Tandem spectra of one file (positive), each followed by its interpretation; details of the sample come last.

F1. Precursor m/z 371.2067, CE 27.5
209.154  521 C13H21O2+; 191.143  289 C13H19O+; 180.037  408; 179.034  553 C9H7O4+; 167.143  518 C11H19O+; 163.039  357 C9H7O3+; 149.132  392 C11H17+; 148.039  296; 127.039  737 C6H7O3+; 109.102  303 C8H13+; 109.065  389 C7H9O+; 109.029  680 C6H5O2+; 107.086  364 C8H11+; 97.029  405 C5H5O2+; 85.029  999 C4H5O2+; 83.086  427 C6H11+; 83.050  532 C5H7O+; 81.071  616 C6H9+; 81.034  341 C5H5O+; 79.055  305 C6H7+; 69.034  540 C4H5O+; 55.055  289 C4H7+
ID: Composition C19H31O7+; not identified further.

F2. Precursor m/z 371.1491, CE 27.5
371.151  330 precursor; 353.139  695 C21H21O5+ (loss of H2O); 321.112  260 C20H17O4+ (loss of CH6O2); 309.112  223 C19H17O4+ (loss of C2H6O2); 300.099  375 C17H16O5+•; 293.117  199 C19H17O3+ (loss of C2H6O3); 285.075  417 C16H13O5+ (loss of C5H10O); 261.091  252 C18H13O2+; 249.091  247 C17H13O2+; 247.097  317 C14H15O4+; 241.087  214 C15H13O3+; 239.071  211 C15H11O3+; 217.086  746 C13H13O3+; 187.076  293 C12H11O2+; 167.071  663 C9H11O3+; 160.076  329; 159.081  190 C11H11O+; 156.057  246 C11H8O+•; 137.060  999 C8H9O2+; 107.050  271 C7H7O+; 95.050  175 C6H7O+; 79.055  192 C6H7+
ID: Composition C21H23O6+; not identified further.

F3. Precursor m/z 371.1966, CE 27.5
371.197  967 precursor; 353.186  198 C21H25N2O3+ (loss of H2O); 325.191  137 C20H25N2O2+ (loss of CH2O2); 321.159  55 C20H21N2O2+ (loss of CH6O2); 251.155  126 C17H19N2+; 234.129  59 C17H16N+; 222.129  79; 170.097  228 C12H12N+; 168.102  77 C9H14NO2+; 168.081  47 C12H10N+; 167.071  44 C9H11O3+; 158.097  93 C11H12N+; 149.096  37; 144.081  999 C10H10N+; 143.073  35; 139.075  45 C8H11O2+; 136.076  40 C8H10NO+; 130.065  64 C9H8N+; 117.070  37; 108.081  233 C7H10N+; 107.050  42 C7H7O+; 79.055  84 C6H7+
ID: Likely formula C21H26N2O4 ([M+H]+, ion C21H27N2O4+).
Ranked candidates for C21H26N2O4 [M+H]+: 0.30 COC(=O)C1C(O)OC(C)C2CN3CCc4c([nH]c5ccccc45)C3CC21; 0.06 CC=C1CN2CCc3c([nH]c4ccccc34)C2CC1C(C(=O)OC)C(O)O (in silico); 0.64 not listed

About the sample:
Organism listed for the study: Nyssa sinensis
Acquired on: Q Exactive
Title: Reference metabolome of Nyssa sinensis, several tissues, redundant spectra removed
